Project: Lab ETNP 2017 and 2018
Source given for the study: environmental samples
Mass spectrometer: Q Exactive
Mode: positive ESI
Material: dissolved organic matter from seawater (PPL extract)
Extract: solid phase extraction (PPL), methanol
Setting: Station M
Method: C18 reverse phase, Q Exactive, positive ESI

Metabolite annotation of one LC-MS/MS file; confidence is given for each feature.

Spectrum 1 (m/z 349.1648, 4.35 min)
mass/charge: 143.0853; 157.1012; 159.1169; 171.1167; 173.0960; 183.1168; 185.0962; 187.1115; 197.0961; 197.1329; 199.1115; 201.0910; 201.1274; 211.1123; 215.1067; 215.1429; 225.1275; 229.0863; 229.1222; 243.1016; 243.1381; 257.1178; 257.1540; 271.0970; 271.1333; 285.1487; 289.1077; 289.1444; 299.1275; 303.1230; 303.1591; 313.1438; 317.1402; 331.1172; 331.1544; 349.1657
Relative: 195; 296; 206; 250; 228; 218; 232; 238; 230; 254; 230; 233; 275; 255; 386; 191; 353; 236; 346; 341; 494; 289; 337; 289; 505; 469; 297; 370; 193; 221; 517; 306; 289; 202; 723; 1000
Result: The ion is C19H25O6+.
Peak formulas, by exact mass: 349.1657 precursor; 331.1544 C19H23O5+ loss of H2O; 313.1438 C19H21O4+ loss of 2 H2O; 303.1591 C18H23O4+ loss of CH2O2; 303.1230 C17H19O5+ loss of C2H6O; 299.1275 C18H19O4+ loss of CH6O2; 289.1444 C17H21O4+ loss of C2H4O2; 289.1077 C16H17O5+ loss of C3H8O; 285.1487 C18H21O3+ loss of CH2O2 + H2O; 271.1333 C17H19O3+ loss of C2H6O3; 271.0970 C16H15O4+ loss of C3H10O2; 257.1540 C17H21O2+ loss of C2H4O4; 257.1178 C16H17O3+ loss of C3H8O3; 243.1381 C16H19O2+; 243.1016 C15H15O3+; 229.1222 C15H17O2+; 229.0863 C14H13O3+; 225.1275 C16H17O+; 215.1429 C15H19O+; 215.1067 C14H15O2+; 211.1123 C15H15O+; 201.1274 C14H17O+; 201.0910 C13H13O2+; 199.1115 C14H15O+; 197.1329 C15H17+; 197.0961 C14H13O+; 187.1115 C13H15O+; 185.0962 C13H13O+; 183.1168 C14H15+; 173.0960 C12H13O+; 171.1167 C13H15+; 159.1169 C12H15+; 157.1012 C12H13+; 143.0853 C11H11+

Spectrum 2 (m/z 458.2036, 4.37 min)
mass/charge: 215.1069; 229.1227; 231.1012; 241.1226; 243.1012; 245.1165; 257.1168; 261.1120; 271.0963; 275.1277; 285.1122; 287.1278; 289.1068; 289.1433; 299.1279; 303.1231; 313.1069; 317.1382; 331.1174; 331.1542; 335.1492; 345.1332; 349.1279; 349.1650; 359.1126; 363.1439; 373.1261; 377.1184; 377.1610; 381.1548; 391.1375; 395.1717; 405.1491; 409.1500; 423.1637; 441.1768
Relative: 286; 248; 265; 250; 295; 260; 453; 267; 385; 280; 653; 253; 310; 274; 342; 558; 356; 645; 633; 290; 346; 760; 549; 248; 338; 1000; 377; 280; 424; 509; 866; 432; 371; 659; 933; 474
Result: Likely formula C21H28O10 ([M+NH4]+, ion C21H32NO10+).
Peak formulas, by exact mass: 441.1768 C21H29O10+ loss of NH3; 423.1637 C21H27O9+ loss of H2O + NH3; 409.1500 C20H25O9+ loss of CH7NO; 395.1717 C20H27O8+ loss of CH5NO2; 391.1375 C20H23O8+ loss of CH9NO2; 381.1548 C19H25O8+ loss of C2H7NO2; 377.1610 C20H25O7+ loss of CH7NO3; 363.1439 C19H23O7+ loss of C2H9NO3; 359.1126 C19H19O7+ loss of C2H13NO3; 349.1650 C19H25O6+; 349.1279 C18H21O7+; 345.1332 C19H21O6+; 335.1492 C18H23O6+; 331.1542 C19H23O5+; 331.1174 C18H19O6+; 317.1382 C18H21O5+; 313.1069 C18H17O5+; 299.1279 C18H19O4+; 289.1433 C17H21O4+; 275.1277 C16H19O4+; 261.1120 C15H17O4+; 245.1165 C15H17O3+; 243.1012 C15H15O3+; 241.1226 C16H17O2+; 231.1012 C14H15O3+; 229.1227 C15H17O2+; 215.1069 C14H15O2+

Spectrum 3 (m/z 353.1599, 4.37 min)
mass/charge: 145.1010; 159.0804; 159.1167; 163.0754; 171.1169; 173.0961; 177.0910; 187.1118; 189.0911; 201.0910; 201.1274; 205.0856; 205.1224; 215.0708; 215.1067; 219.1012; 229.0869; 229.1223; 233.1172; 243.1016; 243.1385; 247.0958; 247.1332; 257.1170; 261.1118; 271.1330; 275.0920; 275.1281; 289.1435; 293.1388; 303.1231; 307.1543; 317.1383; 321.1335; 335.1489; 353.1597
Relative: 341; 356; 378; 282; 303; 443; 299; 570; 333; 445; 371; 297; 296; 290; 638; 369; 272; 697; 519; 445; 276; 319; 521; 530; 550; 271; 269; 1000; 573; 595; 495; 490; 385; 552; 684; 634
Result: The ion is C18H25O7+.
Peak formulas, by exact mass: 353.1597 precursor; 335.1489 C18H23O6+ loss of H2O; 321.1335 C17H21O6+ loss of CH4O; 317.1383 C18H21O5+ loss of 2 H2O; 307.1543 C17H23O5+ loss of CH2O2; 303.1231 C17H19O5+ loss of CH6O2; 293.1388 C16H21O5+ loss of C2H4O2; 289.1435 C17H21O4+ loss of CH2O2 + H2O; 275.1281 C16H19O4+ loss of C2H6O3; 275.0920 C15H15O5+ loss of C3H10O2; 271.1330 C17H19O3+ loss of CH6O4; 261.1118 C15H17O4+ loss of C3H8O3; 257.1170 C16H17O3+ loss of C2H8O4; 247.1332 C15H19O3+; 247.0958 C14H15O4+; 243.1385 C16H19O2+; 243.1016 C15H15O3+; 233.1172 C14H17O3+; 229.1223 C15H17O2+; 219.1012 C13H15O3+; 215.1067 C14H15O2+; 205.1224 C13H17O2+; 205.0856 C12H13O3+; 201.1274 C14H17O+; 201.0910 C13H13O2+; 189.0911 C12H13O2+; 187.1118 C13H15O+; 177.0910 C11H13O2+; 173.0961 C12H13O+; 171.1169 C13H15+; 163.0754 C10H11O2+; 159.1167 C12H15+; 159.0804 C11H11O+; 145.1010 C11H13+

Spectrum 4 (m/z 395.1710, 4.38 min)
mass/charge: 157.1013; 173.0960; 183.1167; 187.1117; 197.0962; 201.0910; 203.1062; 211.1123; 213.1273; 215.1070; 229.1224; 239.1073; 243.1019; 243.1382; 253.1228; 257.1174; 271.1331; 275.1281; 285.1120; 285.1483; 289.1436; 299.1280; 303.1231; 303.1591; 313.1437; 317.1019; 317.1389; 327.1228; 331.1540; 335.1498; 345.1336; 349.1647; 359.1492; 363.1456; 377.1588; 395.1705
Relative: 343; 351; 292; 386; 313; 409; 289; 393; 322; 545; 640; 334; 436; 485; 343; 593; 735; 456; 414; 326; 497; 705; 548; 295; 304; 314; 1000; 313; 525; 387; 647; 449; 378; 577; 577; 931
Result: Likely formula C20H26O8 ([M+H]+, ion C20H27O8+).
Peak formulas, by exact mass: 395.1705 precursor; 377.1588 C20H25O7+ loss of H2O; 363.1456 C19H23O7+ loss of CH4O; 359.1492 C20H23O6+ loss of 2 H2O; 349.1647 C19H25O6+ loss of CH2O2; 345.1336 C19H21O6+ loss of CH6O2; 335.1498 C18H23O6+ loss of C2H4O2; 331.1540 C19H23O5+ loss of CH2O2 + H2O; 327.1228 C19H19O5+ loss of CH8O3; 317.1389 C18H21O5+ loss of C2H6O3; 317.1019 C17H17O6+ loss of C3H10O2; 313.1437 C19H21O4+ loss of CH6O4; 303.1591 C18H23O4+ loss of C2H4O4; 303.1231 C17H19O5+ loss of C3H8O3; 299.1280 C18H19O4+ loss of C2H8O4; 289.1436 C17H21O4+; 285.1483 C18H21O3+; 285.1120 C17H17O4+; 275.1281 C16H19O4+; 271.1331 C17H19O3+; 257.1174 C16H17O3+; 253.1228 C17H17O2+; 243.1382 C16H19O2+; 243.1019 C15H15O3+; 229.1224 C15H17O2+; 215.1070 C14H15O2+; 213.1273 C15H17O+; 211.1123 C15H15O+; 203.1062 C13H15O2+; 201.0910 C13H13O2+; 197.0962 C14H13O+; 187.1117 C13H15O+; 183.1167 C14H15+; 173.0960 C12H13O+; 157.1013 C12H13+

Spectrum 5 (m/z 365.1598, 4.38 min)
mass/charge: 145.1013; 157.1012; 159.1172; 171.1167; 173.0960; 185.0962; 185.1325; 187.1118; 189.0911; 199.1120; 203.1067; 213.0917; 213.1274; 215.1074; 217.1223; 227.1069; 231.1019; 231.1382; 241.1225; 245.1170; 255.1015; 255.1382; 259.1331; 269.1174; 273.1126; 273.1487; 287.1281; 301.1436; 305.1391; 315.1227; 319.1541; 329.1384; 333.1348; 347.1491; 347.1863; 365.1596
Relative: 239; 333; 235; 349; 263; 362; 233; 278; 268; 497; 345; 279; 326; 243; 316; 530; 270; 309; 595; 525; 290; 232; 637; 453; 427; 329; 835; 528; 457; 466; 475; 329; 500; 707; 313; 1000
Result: The ion is C19H25O7+.
Peak formulas, by exact mass: 365.1596 precursor; 347.1491 C19H23O6+ loss of H2O; 333.1348 C18H21O6+ loss of CH4O; 329.1384 C19H21O5+ loss of 2 H2O; 319.1541 C18H23O5+ loss of CH2O2; 315.1227 C18H19O5+ loss of CH6O2; 305.1391 C17H21O5+ loss of C2H4O2; 301.1436 C18H21O4+ loss of CH2O2 + H2O; 287.1281 C17H19O4+ loss of C2H6O3; 273.1487 C17H21O3+ loss of C2H4O4; 273.1126 C16H17O4+ loss of C3H8O3; 269.1174 C17H17O3+ loss of C2H8O4; 259.1331 C16H19O3+; 255.1382 C17H19O2+; 255.1015 C16H15O3+; 245.1170 C15H17O3+; 241.1225 C16H17O2+; 231.1382 C15H19O2+; 231.1019 C14H15O3+; 227.1069 C15H15O2+; 217.1223 C14H17O2+; 215.1074 C14H15O2+; 213.1274 C15H17O+; 213.0917 C14H13O2+; 203.1067 C13H15O2+; 199.1120 C14H15O+; 189.0911 C12H13O2+; 187.1118 C13H15O+; 185.1325 C14H17+; 185.0962 C13H13O+; 173.0960 C12H13O+; 171.1167 C13H15+; 159.1172 C12H15+; 157.1012 C12H13+; 145.1013 C11H13+

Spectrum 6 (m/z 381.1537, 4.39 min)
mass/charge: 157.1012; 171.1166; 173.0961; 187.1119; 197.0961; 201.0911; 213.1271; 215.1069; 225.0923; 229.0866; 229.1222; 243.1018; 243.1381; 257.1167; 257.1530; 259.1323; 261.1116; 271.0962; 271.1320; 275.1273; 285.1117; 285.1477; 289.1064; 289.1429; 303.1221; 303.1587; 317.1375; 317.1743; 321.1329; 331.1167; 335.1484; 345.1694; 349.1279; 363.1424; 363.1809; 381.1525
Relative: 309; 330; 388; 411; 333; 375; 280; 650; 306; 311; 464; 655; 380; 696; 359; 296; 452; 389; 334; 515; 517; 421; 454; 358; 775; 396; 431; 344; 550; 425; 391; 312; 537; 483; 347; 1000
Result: The ion is C19H25O8+.
Peak formulas, by exact mass: 381.1525 precursor; 363.1424 C19H23O7+ loss of H2O; 349.1279 C18H21O7+ loss of CH4O; 335.1484 C18H23O6+ loss of CH2O2; 331.1167 C18H19O6+ loss of CH6O2; 321.1329 C17H21O6+ loss of C2H4O2; 317.1375 C18H21O5+ loss of CH2O2 + H2O; 303.1587 C18H23O4+ loss of CH2O4; 303.1221 C17H19O5+ loss of C2H6O3; 289.1429 C17H21O4+ loss of C2H4O4; 289.1064 C16H17O5+ loss of C3H8O3; 285.1477 C18H21O3+ loss of CH4O5; 285.1117 C17H17O4+ loss of C2H8O4; 275.1273 C16H19O4+; 271.1320 C17H19O3+; 271.0962 C16H15O4+; 261.1116 C15H17O4+; 259.1323 C16H19O3+; 257.1530 C17H21O2+; 257.1167 C16H17O3+; 243.1381 C16H19O2+; 243.1018 C15H15O3+; 229.1222 C15H17O2+; 229.0866 C14H13O3+; 215.1069 C14H15O2+; 213.1271 C15H17O+; 201.0911 C13H13O2+; 197.0961 C14H13O+; 187.1119 C13H15O+; 173.0961 C12H13O+; 171.1166 C13H15+; 157.1012 C12H13+

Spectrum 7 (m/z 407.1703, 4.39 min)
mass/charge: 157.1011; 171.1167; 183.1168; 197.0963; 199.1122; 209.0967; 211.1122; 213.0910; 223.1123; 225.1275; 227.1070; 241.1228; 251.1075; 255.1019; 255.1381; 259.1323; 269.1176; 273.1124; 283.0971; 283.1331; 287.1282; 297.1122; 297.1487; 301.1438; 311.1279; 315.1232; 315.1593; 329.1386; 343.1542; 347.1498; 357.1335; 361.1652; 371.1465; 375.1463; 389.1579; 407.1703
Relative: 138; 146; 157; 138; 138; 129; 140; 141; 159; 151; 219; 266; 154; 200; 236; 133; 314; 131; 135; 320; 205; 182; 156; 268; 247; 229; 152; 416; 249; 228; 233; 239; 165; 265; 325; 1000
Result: The ion is C21H27O8+.
Peak formulas, by exact mass: 407.1703 precursor; 389.1579 C21H25O7+ loss of H2O; 361.1652 C20H25O6+ loss of CH2O2; 357.1335 C20H21O6+ loss of CH6O2; 347.1498 C19H23O6+ loss of C2H4O2; 343.1542 C20H23O5+ loss of CH2O2 + H2O; 329.1386 C19H21O5+ loss of C2H6O3; 315.1593 C19H23O4+ loss of C2H4O4; 315.1232 C18H19O5+ loss of C3H8O3; 311.1279 C19H19O4+ loss of C2H8O4; 301.1438 C18H21O4+; 297.1487 C19H21O3+; 297.1122 C18H17O4+; 287.1282 C17H19O4+; 283.1331 C18H19O3+; 273.1124 C16H17O4+; 269.1176 C17H17O3+; 259.1323 C16H19O3+; 255.1381 C17H19O2+; 255.1019 C16H15O3+; 241.1228 C16H17O2+; 227.1070 C15H15O2+; 225.1275 C16H17O+; 223.1123 C16H15O+; 213.0910 C14H13O2+; 211.1122 C15H15O+; 209.0967 C15H13O+; 199.1122 C14H15O+; 197.0963 C14H13O+; 183.1168 C14H15+; 171.1167 C13H15+; 157.1011 C12H13+

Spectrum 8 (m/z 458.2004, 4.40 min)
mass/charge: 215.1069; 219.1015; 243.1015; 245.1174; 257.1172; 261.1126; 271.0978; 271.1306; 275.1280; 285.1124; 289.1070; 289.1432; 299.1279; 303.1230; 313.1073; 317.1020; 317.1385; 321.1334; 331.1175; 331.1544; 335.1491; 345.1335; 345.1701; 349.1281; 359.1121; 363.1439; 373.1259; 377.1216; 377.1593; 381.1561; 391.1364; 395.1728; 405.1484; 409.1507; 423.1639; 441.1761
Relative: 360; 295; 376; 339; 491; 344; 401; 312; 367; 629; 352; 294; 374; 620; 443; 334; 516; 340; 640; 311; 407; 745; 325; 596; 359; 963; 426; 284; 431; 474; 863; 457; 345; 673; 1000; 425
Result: Likely formula C21H28O10 ([M+NH4]+, ion C21H32NO10+).
Peak formulas, by exact mass: 441.1761 C21H29O10+ loss of NH3; 423.1639 C21H27O9+ loss of H2O + NH3; 409.1507 C20H25O9+ loss of CH7NO; 381.1561 C19H25O8+ loss of C2H7NO2; 377.1593 C20H25O7+ loss of CH7NO3; 377.1216 C19H21O8+ loss of C2H11NO2; 363.1439 C19H23O7+ loss of C2H9NO3; 359.1121 C19H19O7+ loss of C2H13NO3; 349.1281 C18H21O7+; 345.1701 C20H25O5+; 345.1335 C19H21O6+; 335.1491 C18H23O6+; 331.1544 C19H23O5+; 331.1175 C18H19O6+; 321.1334 C17H21O6+; 317.1385 C18H21O5+; 313.1073 C18H17O5+; 299.1279 C18H19O4+; 289.1432 C17H21O4+; 275.1280 C16H19O4+; 261.1126 C15H17O4+; 245.1174 C15H17O3+; 243.1015 C15H15O3+; 219.1015 C13H15O3+; 215.1069 C14H15O2+

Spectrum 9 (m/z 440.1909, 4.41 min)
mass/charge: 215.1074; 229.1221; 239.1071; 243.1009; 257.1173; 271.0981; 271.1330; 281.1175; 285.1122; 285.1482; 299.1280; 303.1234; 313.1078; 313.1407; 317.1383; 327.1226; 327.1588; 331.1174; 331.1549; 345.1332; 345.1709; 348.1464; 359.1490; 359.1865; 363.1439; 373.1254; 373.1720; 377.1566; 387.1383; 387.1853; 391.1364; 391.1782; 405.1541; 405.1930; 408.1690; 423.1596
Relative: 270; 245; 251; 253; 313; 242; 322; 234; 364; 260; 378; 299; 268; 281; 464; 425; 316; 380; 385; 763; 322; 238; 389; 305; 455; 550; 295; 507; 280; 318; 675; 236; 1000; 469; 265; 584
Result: The ion is C21H30NO9+.
Peak formulas, by exact mass: 405.1541 C21H25O8+ loss of H2O + NH3; 373.1720 C17H27NO8+•; 363.1439 C19H23O7+ loss of C2H7NO2; 359.1490 C20H23O6+ loss of CH7NO3; 345.1709 C20H25O5+ loss of CH5NO4; 345.1332 C19H21O6+ loss of C2H9NO3; 331.1549 C19H23O5+; 331.1174 C18H19O6+; 327.1588 C20H23O4+; 327.1226 C19H19O5+; 317.1383 C18H21O5+; 313.1078 C18H17O5+; 303.1234 C17H19O5+; 299.1280 C18H19O4+; 285.1482 C18H21O3+; 281.1175 C18H17O3+; 271.1330 C17H19O3+; 257.1173 C16H17O3+; 243.1009 C15H15O3+; 239.1071 C16H15O2+; 229.1221 C15H17O2+; 215.1074 C14H15O2+

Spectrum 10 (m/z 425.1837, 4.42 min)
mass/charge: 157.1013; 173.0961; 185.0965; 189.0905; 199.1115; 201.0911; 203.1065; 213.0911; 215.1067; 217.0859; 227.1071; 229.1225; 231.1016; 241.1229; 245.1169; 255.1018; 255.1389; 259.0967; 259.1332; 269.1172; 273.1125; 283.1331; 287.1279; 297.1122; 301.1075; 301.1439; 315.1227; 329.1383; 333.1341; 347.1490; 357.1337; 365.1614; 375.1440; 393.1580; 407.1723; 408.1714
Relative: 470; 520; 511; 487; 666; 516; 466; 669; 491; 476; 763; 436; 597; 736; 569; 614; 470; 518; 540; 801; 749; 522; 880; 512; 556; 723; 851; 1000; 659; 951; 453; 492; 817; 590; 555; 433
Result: Likely formula C21H28O9 ([M+H]+, ion C21H29O9+).
Peak formulas, by exact mass: 407.1723 C21H27O8+ loss of H2O; 375.1440 C20H23O7+ loss of CH6O2; 365.1614 C19H25O7+ loss of C2H4O2; 357.1337 C20H21O6+ loss of CH8O3; 347.1490 C19H23O6+ loss of C2H6O3; 333.1341 C18H21O6+ loss of C3H8O3; 329.1383 C19H21O5+ loss of C2H8O4; 315.1227 C18H19O5+; 301.1439 C18H21O4+; 297.1122 C18H17O4+; 287.1279 C17H19O4+; 283.1331 C18H19O3+; 273.1125 C16H17O4+; 259.1332 C16H19O3+; 259.0967 C15H15O4+; 255.1389 C17H19O2+; 245.1169 C15H17O3+; 241.1229 C16H17O2+; 231.1016 C14H15O3+; 229.1225 C15H17O2+; 227.1071 C15H15O2+; 217.0859 C13H13O3+; 215.1067 C14H15O2+; 213.0911 C14H13O2+; 203.1065 C13H15O2+; 201.0911 C13H13O2+; 199.1115 C14H15O+; 189.0905 C12H13O2+; 185.0965 C13H13O+; 173.0961 C12H13O+; 157.1013 C12H13+

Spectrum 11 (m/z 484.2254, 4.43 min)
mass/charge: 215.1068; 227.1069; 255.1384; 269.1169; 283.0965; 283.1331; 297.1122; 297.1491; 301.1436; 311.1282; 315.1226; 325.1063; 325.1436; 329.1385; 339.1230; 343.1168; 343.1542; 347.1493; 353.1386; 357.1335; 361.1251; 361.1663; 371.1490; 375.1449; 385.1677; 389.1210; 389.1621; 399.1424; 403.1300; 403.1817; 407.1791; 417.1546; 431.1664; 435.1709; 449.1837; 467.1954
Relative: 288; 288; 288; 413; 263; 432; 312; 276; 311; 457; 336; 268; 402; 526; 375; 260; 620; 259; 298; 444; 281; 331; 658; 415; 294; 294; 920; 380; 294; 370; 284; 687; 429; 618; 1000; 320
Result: Unassigned.

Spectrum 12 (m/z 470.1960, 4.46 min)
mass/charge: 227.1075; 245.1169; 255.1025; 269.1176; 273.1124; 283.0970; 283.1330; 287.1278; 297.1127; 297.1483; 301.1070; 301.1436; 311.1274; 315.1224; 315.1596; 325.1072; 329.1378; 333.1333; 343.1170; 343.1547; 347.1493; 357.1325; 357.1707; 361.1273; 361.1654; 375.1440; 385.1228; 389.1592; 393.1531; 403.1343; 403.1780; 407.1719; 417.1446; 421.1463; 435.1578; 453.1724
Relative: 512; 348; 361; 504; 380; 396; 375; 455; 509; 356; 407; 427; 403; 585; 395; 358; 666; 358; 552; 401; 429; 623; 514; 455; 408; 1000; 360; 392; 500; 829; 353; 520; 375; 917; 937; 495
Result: No confident match or formula.

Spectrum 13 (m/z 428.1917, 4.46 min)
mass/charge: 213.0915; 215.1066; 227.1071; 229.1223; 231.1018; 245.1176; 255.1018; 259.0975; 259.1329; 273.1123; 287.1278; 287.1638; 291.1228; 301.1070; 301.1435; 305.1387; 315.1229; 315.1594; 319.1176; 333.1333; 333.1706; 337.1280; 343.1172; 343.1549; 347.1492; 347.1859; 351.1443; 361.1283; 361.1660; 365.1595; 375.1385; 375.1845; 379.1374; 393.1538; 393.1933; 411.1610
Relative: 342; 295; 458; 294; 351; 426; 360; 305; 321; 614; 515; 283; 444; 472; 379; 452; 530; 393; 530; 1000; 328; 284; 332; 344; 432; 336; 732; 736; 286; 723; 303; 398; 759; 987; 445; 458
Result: Likely formula C20H26O9 ([M+NH4]+, ion C20H30NO9+).
Peak formulas, by exact mass: 393.1538 C20H25O8+ loss of H2O + NH3; 379.1374 C19H23O8+ loss of CH7NO; 365.1595 C19H25O7+ loss of CH5NO2; 361.1283 C19H21O7+ loss of CH9NO2; 351.1443 C18H23O7+ loss of C2H7NO2; 347.1492 C19H23O6+ loss of CH7NO3; 343.1172 C19H19O6+ loss of CH11NO3; 337.1280 C17H21O7+ loss of C3H9NO2; 333.1706 C19H25O5+ loss of CH5NO4; 333.1333 C18H21O6+ loss of C2H9NO3; 319.1176 C17H19O6+; 315.1594 C19H23O4+; 315.1229 C18H19O5+; 305.1387 C17H21O5+; 301.1435 C18H21O4+; 301.1070 C17H17O5+; 291.1228 C16H19O5+; 287.1638 C18H23O3+; 287.1278 C17H19O4+; 259.1329 C16H19O3+; 245.1176 C15H17O3+; 231.1018 C14H15O3+; 229.1223 C15H17O2+; 227.1071 C15H15O2+; 215.1066 C14H15O2+; 213.0915 C14H13O2+

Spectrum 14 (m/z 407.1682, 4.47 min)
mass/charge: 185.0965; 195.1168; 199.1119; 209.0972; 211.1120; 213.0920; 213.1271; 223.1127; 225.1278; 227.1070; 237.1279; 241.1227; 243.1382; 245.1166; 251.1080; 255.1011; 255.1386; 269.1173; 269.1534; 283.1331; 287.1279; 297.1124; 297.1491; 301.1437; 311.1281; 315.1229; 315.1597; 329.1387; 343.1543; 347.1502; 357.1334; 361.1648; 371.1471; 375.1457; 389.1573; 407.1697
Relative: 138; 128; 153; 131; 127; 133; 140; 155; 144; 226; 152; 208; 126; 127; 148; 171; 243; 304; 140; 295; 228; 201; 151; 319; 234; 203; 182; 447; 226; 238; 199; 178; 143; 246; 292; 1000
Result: Likely formula C21H26O8 ([M+H]+, ion C21H27O8+).
Peak formulas, by exact mass: 407.1697 precursor; 375.1457 C20H23O7+ loss of CH4O; 361.1648 C20H25O6+ loss of CH2O2; 357.1334 C20H21O6+ loss of CH6O2; 347.1502 C19H23O6+ loss of C2H4O2; 343.1543 C20H23O5+ loss of CH2O2 + H2O; 329.1387 C19H21O5+ loss of C2H6O3; 315.1597 C19H23O4+ loss of C2H4O4; 315.1229 C18H19O5+ loss of C3H8O3; 311.1281 C19H19O4+ loss of C2H8O4; 301.1437 C18H21O4+; 297.1491 C19H21O3+; 297.1124 C18H17O4+; 287.1279 C17H19O4+; 283.1331 C18H19O3+; 269.1534 C18H21O2+; 269.1173 C17H17O3+; 255.1386 C17H19O2+; 255.1011 C16H15O3+; 245.1166 C15H17O3+; 243.1382 C16H19O2+; 241.1227 C16H17O2+; 237.1279 C17H17O+; 227.1070 C15H15O2+; 225.1278 C16H17O+; 223.1127 C16H15O+; 213.1271 C15H17O+; 213.0920 C14H13O2+; 211.1120 C15H15O+; 209.0972 C15H13O+; 199.1119 C14H15O+; 195.1168 C15H15+; 185.0965 C13H13O+

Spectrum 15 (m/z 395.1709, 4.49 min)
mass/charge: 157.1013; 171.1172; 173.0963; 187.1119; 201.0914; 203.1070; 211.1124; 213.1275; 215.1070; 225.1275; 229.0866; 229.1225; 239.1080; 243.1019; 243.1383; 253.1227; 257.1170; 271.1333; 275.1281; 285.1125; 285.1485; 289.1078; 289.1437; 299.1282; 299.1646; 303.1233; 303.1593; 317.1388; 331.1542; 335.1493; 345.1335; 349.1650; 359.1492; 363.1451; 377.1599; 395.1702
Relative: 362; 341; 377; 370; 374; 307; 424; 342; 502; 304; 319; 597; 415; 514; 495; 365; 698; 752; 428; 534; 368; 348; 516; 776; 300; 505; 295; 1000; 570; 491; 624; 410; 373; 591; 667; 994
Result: Likely formula C20H26O8 ([M+H]+, ion C20H27O8+).
Peak formulas, by exact mass: 395.1702 precursor; 377.1599 C20H25O7+ loss of H2O; 363.1451 C19H23O7+ loss of CH4O; 359.1492 C20H23O6+ loss of 2 H2O; 349.1650 C19H25O6+ loss of CH2O2; 345.1335 C19H21O6+ loss of CH6O2; 335.1493 C18H23O6+ loss of C2H4O2; 331.1542 C19H23O5+ loss of CH2O2 + H2O; 317.1388 C18H21O5+ loss of C2H6O3; 303.1593 C18H23O4+ loss of C2H4O4; 303.1233 C17H19O5+ loss of C3H8O3; 299.1646 C19H23O3+ loss of CH4O5; 299.1282 C18H19O4+ loss of C2H8O4; 289.1437 C17H21O4+; 289.1078 C16H17O5+; 285.1485 C18H21O3+; 285.1125 C17H17O4+; 275.1281 C16H19O4+; 271.1333 C17H19O3+; 257.1170 C16H17O3+; 253.1227 C17H17O2+; 243.1383 C16H19O2+; 243.1019 C15H15O3+; 229.1225 C15H17O2+; 229.0866 C14H13O3+; 225.1275 C16H17O+; 215.1070 C14H15O2+; 213.1275 C15H17O+; 211.1124 C15H15O+; 203.1070 C13H15O2+; 201.0914 C13H13O2+; 187.1119 C13H15O+; 173.0963 C12H13O+; 171.1172 C13H15+; 157.1013 C12H13+

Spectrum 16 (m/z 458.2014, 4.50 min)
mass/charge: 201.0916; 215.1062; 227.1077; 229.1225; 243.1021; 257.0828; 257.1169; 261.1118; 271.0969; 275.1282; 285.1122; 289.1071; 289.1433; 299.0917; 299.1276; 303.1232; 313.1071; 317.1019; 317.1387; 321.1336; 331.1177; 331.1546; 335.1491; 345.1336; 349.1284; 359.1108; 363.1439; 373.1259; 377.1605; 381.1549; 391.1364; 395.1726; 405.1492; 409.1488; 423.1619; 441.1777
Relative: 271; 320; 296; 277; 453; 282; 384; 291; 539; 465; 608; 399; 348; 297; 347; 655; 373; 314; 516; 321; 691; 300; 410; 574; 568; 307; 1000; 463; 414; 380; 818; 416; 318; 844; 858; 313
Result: Likely formula C21H28O10 ([M+NH4]+, ion C21H32NO10+).
Peak formulas, by exact mass: 441.1777 C21H29O10+ loss of NH3; 409.1488 C20H25O9+ loss of CH7NO; 381.1549 C19H25O8+ loss of C2H7NO2; 377.1605 C20H25O7+ loss of CH7NO3; 363.1439 C19H23O7+ loss of C2H9NO3; 349.1284 C18H21O7+; 345.1336 C19H21O6+; 335.1491 C18H23O6+; 331.1546 C19H23O5+; 331.1177 C18H19O6+; 321.1336 C17H21O6+; 317.1387 C18H21O5+; 313.1071 C18H17O5+; 299.1276 C18H19O4+; 289.1433 C17H21O4+; 275.1282 C16H19O4+; 261.1118 C15H17O4+; 243.1021 C15H15O3+; 229.1225 C15H17O2+; 227.1077 C15H15O2+; 215.1062 C14H15O2+; 201.0916 C13H13O2+

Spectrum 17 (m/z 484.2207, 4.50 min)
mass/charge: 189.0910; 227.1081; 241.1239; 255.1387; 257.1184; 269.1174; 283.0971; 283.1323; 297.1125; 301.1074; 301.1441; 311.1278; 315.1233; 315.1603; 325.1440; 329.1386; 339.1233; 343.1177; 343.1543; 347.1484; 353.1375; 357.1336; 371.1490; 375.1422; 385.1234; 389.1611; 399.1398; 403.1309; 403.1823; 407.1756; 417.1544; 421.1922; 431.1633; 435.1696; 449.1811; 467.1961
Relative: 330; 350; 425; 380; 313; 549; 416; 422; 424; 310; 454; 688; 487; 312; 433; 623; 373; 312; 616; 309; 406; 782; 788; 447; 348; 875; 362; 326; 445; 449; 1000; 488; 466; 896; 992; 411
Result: The ion is C23H34NO10+.
Peak formulas, by exact mass: 449.1811 C23H29O9+ loss of H2O + NH3; 417.1544 C22H25O8+ loss of CH9NO2; 403.1823 C18H29NO9+•; 389.1611 C21H25O7+ loss of C2H9NO3; 375.1422 C20H23O7+; 371.1490 C21H23O6+; 357.1336 C20H21O6+; 353.1375 C21H21O5+; 347.1484 C19H23O6+; 343.1543 C20H23O5+; 339.1233 C20H19O5+; 325.1440 C20H21O4+; 315.1603 C19H23O4+; 301.1441 C18H21O4+; 257.1184 C16H17O3+; 255.1387 C17H19O2+; 189.0910 C12H13O2+

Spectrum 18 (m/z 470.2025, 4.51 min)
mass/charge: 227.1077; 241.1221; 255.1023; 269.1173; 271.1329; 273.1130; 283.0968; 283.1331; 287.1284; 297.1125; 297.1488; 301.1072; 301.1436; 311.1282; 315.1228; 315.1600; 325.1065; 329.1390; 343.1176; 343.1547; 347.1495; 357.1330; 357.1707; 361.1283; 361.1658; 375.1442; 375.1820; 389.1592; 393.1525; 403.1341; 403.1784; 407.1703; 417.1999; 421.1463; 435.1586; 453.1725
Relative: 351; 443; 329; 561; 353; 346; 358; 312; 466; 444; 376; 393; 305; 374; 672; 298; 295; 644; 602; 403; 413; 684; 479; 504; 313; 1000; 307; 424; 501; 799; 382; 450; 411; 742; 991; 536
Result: The ion is C22H32NO10+.
Peak formulas, by exact mass: 417.1999 C19H31NO9+•; 407.1703 C21H27O8+ loss of CH5NO2; 389.1592 C21H25O7+ loss of CH7NO3; 375.1820 C21H27O6+ loss of CH5NO4; 375.1442 C20H23O7+ loss of C2H9NO3; 361.1658 C20H25O6+; 361.1283 C19H21O7+; 357.1707 C21H25O5+; 357.1330 C20H21O6+; 347.1495 C19H23O6+; 343.1547 C20H23O5+; 343.1176 C19H19O6+; 329.1390 C19H21O5+; 325.1065 C19H17O5+; 315.1600 C19H23O4+; 311.1282 C19H19O4+; 301.1436 C18H21O4+; 297.1488 C19H21O3+; 287.1284 C17H19O4+; 273.1130 C16H17O4+; 271.1329 C17H19O3+; 255.1023 C16H15O3+; 241.1221 C16H17O2+; 227.1077 C15H15O2+
